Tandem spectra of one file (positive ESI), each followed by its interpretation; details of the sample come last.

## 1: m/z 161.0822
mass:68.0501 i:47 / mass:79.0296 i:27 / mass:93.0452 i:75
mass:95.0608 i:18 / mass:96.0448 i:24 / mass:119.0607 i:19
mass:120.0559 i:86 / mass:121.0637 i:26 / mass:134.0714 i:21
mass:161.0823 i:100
Ion formula C8H9N4+; adduct and structure open. (p = 1.00). Retention 14.3 min.
Peaks:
- 68.0501: C4H6N+ loss of C4H3N3
- 79.0296: C4H3N2+ loss of C4H6N2
- 93.0452: C5H5N2+ loss of C3H4N2
- 95.0608: C5H7N2+ loss of C3H2N2
- 119.0607: C7H7N2+ loss of CH2N2
- 120.0559: C6H6N3+ loss of C2H3N
- 121.0637: C6H7N3+•
- 134.0714: C7H8N3+ loss of HCN
- 161.0823: C8H9N4+ (precursor)

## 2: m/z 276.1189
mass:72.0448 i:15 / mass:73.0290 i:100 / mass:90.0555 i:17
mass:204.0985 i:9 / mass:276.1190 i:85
Ion formula C10H18N3O6+; adduct and structure open. (p = 0.96). Retention 12.8 min.
Peaks:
- 72.0448: C3H6NO+
- 73.0290: C3H5O2+
- 90.0555: C3H8NO2+
- 204.0985: C7H14N3O4+ loss of C3H4O2
- 276.1190: C10H18N3O6+ (precursor)

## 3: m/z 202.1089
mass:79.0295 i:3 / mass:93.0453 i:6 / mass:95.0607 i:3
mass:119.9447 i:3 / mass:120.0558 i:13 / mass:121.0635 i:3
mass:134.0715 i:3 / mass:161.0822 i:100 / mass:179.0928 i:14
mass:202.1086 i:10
Ion formula C10H12N5+; adduct and structure open. (p = 0.99). Retention 14.1 min.
Peaks:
- 93.0453: C5H5N2+
- 120.0558: C6H6N3+ loss of C4H6N2
- 161.0822: C8H9N4+ loss of C2H3N
- 202.1086: C10H12N5+ (precursor)

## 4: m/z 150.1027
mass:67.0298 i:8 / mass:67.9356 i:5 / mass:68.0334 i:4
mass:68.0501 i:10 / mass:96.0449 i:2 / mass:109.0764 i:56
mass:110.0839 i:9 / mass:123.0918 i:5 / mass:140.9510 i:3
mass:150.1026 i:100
Ion formula C8H12N3+; adduct and structure open. (p = 0.99). Retention 14.3 min.
Peaks:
- 67.0298: C3H3N2+ loss of C5H9N
- 68.0501: C4H6N+ loss of C4H6N2
- 109.0764: C6H9N2+ loss of C2H3N
- 123.0918: C7H11N2+ loss of HCN
- 150.1026: C8H12N3+ (precursor)

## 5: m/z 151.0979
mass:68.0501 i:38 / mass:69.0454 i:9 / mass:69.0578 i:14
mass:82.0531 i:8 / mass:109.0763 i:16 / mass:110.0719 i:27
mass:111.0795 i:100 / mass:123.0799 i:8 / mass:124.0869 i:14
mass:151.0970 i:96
Ion formula C7H11N4+; adduct and structure open. (p = 0.99). Retention 14.3 min.
Peaks:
- 68.0501: C4H6N+ loss of C3H5N3
- 69.0454: C3H5N2+ loss of C4H6N2
- 109.0763: C6H9N2+ loss of CH2N2
- 110.0719: C5H8N3+ loss of C2H3N
- 124.0869: C6H10N3+ loss of HCN
- 151.0970: C7H11N4+ (precursor)

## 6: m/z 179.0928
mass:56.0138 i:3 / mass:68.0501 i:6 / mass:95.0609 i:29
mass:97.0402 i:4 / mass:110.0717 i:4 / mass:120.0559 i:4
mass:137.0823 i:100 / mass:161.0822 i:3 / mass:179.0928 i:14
Ion formula C8H11N4O+; adduct and structure open. (p = 1.00). Retention 14.1 min.
Peaks:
- 68.0501: C4H6N+
- 95.0609: C5H7N2+ loss of C3H4N2O
- 97.0402: C4H5N2O+ loss of C4H6N2
- 120.0559: C6H6N3+ loss of C2H5NO
- 137.0823: C6H9N4+ loss of C2H2O
- 179.0928: C8H11N4O+ (precursor)

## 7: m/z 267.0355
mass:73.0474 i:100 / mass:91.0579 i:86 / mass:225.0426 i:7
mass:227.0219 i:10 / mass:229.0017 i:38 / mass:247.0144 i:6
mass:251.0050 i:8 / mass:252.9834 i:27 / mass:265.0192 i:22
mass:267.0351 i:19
No confident match or formula. Retention 14.3 min.

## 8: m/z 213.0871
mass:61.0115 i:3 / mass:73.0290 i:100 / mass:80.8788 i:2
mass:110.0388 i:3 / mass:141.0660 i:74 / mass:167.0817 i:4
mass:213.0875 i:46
Likely formula C9H12N2O4 ([M+H]+, ion C9H13N2O4+). (p = 0.93). Retention 13.9 min.
Peaks:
- 73.0290: C3H5O2+
- 141.0660: C6H9N2O2+ loss of C3H4O2
- 213.0875: C9H13N2O4+ (precursor)

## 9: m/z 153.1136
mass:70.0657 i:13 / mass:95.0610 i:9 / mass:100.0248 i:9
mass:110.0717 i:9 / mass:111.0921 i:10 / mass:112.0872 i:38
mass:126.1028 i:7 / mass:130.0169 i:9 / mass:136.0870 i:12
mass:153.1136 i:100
Ion formula C7H13N4+; adduct and structure open. (p = 0.99). Retention 14.4 min.
Peaks:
- 70.0657: C4H8N+ loss of C3H5N3
- 95.0610: C5H7N2+ loss of C2H6N2
- 110.0717: C5H8N3+ loss of C2H5N
- 111.0921: C6H11N2+ loss of CH2N2
- 112.0872: C5H10N3+ loss of C2H3N
- 126.1028: C6H12N3+ loss of HCN
- 136.0870: C7H10N3+ loss of NH3
- 153.1136: C7H13N4+ (precursor)

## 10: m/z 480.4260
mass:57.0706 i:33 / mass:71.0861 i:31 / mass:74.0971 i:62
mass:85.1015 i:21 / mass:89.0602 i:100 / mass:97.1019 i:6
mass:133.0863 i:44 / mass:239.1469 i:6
Ion formula C26H58NO6+; adduct and structure open. Likely class: Organooxygen compounds. (p = 0.98). Retention 11.4 min.
Peaks:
- 57.0706: C4H9+
- 71.0861: C5H11+
- 85.1015: C6H13+
- 97.1019: C7H13+

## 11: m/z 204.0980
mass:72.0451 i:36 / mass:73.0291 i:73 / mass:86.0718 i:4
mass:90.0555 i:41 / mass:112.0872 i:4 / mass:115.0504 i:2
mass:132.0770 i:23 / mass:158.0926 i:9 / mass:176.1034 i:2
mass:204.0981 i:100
Ion formula probably C7H14N3O4+. (p = 0.82). Retention 13.9 min.
Peaks:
- 72.0451: C3H6NO+
- 73.0291: C3H5O2+
- 86.0718: C3H8N3+
- 90.0555: C3H8NO2+
- 112.0872: C5H10N3+ loss of C2H4O4
- 132.0770: C4H10N3O2+ loss of C3H4O2
- 158.0926: C6H12N3O2+ loss of CH2O2
- 204.0981: C7H14N3O4+ (precursor)

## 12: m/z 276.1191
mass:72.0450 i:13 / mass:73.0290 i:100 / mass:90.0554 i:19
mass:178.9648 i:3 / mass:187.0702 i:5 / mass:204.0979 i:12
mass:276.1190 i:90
Ion formula C10H18N3O6+; adduct and structure open. (p = 0.96). Retention 13.8 min.
Peaks:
- 72.0450: C3H6NO+
- 73.0290: C3H5O2+
- 90.0554: C3H8NO2+
- 204.0979: C7H14N3O4+ loss of C3H4O2
- 276.1190: C10H18N3O6+ (precursor)

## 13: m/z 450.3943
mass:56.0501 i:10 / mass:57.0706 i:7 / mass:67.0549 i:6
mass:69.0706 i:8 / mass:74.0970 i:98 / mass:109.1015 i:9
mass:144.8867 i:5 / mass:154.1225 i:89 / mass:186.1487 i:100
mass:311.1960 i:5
Ion formula C28H52NO3+; adduct and structure open. (p = 0.93). Retention 11.5 min.
Peaks:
- 56.0501: C3H6N+
- 57.0706: C4H9+
- 67.0549: C5H7+
- 69.0706: C5H9+
- 74.0970: C4H12N+
- 109.1015: C8H13+
- 154.1225: C9H16NO+
- 186.1487: C10H20NO2+

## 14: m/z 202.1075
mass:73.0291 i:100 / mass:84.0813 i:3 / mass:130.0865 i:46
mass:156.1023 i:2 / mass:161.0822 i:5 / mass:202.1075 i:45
Ion formula C9H16NO4+; adduct and structure open. (p = 0.99). Retention 11.5 min.
Peaks:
- 73.0291: C3H5O2+
- 130.0865: C6H12NO2+ loss of C3H4O2
- 161.0822: C7H13O4+ loss of C2H3N
- 202.1075: C9H16NO4+ (precursor)

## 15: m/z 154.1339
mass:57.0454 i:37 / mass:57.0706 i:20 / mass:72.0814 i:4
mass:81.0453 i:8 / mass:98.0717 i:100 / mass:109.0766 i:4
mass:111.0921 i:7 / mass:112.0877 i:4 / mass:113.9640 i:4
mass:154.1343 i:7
Likely formula C8H15N3 ([M+H]+, ion C8H16N3+). (p = 0.93). Retention 14.1 min.
Peaks:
- 57.0454: C2H5N2+ loss of C6H11N
- 57.0706: C4H9+ loss of C4H7N3
- 72.0814: C4H10N+ loss of C4H6N2
- 81.0453: C4H5N2+ loss of C4H11N
- 98.0717: C4H8N3+ loss of C4H8
- 111.0921: C6H11N2+ loss of C2H5N
- 112.0877: C5H10N3+ loss of C3H6
- 154.1343: C8H16N3+ (precursor)

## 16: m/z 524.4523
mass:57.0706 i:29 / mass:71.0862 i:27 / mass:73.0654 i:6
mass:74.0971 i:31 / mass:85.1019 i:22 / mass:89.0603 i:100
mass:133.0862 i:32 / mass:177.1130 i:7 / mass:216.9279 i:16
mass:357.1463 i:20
Ion formula C28H62NO7+; adduct and structure open. Likely class: Organooxygen compounds. (p = 0.99). Retention 11.3 min.
Peaks:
- 57.0706: C4H9+
- 71.0862: C5H11+
- 73.0654: C4H9O+
- 85.1019: C6H13+

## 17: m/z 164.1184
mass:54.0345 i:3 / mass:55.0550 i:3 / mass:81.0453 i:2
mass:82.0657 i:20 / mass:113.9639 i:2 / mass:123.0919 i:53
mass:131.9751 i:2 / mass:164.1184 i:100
Ion formula C9H14N3+; adduct and structure open. (p = 1.00). Retention 14.2 min.
Peaks:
- 54.0345: C3H4N+
- 55.0550: C4H7+
- 82.0657: C5H8N+ loss of C4H6N2
- 123.0919: C7H11N2+ loss of C2H3N
- 164.1184: C9H14N3+ (precursor)

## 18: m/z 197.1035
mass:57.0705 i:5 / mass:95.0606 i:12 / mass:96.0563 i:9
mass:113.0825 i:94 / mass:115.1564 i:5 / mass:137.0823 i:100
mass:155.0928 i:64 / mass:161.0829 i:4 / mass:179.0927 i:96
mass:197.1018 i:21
Likely formula C8H12N4O2 ([M+H]+, ion C8H13N4O2+). (p = 0.99). Retention 14.1 min.
Peaks:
- 57.0705: C4H9+
- 95.0606: C5H7N2+
- 96.0563: C4H6N3+
- 113.0825: C4H9N4+ loss of C4H4O2
- 137.0823: C6H9N4+ loss of C2H4O2
- 155.0928: C6H11N4O+ loss of C2H2O
- 161.0829: C8H9N4+ loss of 2 H2O
- 179.0927: C8H11N4O+ loss of H2O
- 197.1018: C8H13N4O2+ (precursor)

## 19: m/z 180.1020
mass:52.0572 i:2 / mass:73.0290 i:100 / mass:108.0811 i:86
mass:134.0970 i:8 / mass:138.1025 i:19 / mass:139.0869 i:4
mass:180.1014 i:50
Ion formula C10H14NO2+; adduct and structure open. (p = 1.00). Retention 13.9 min.
Candidates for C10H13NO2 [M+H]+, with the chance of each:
- 3-hydroxy-N-(4-methylphenyl)propanamide, Cc1ccc(NC(=O)CCO)cc1 (0.07)
- 5-(3-hydroxypropionyl)-2,3-dihydro-1H-pyrrolizine, O=C(CCO)c1ccc2n1CCC2 (0.03)
- other (0.90)
Peaks:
- 73.0290: C3H5O2+
- 108.0811: C7H10N+ loss of C3H4O2
- 134.0970: C9H12N+ loss of CH2O2
- 180.1014: C10H14NO2+ (precursor)

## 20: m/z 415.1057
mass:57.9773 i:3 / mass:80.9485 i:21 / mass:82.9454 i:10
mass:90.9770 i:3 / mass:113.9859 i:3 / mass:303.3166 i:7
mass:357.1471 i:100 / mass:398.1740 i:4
No annotation. Retention 12.6 min.

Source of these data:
Acquired on: Q Exactive HF
Sample: run type: blank; method: LC-MS/MS positive mode, Q Exactive HF
Study: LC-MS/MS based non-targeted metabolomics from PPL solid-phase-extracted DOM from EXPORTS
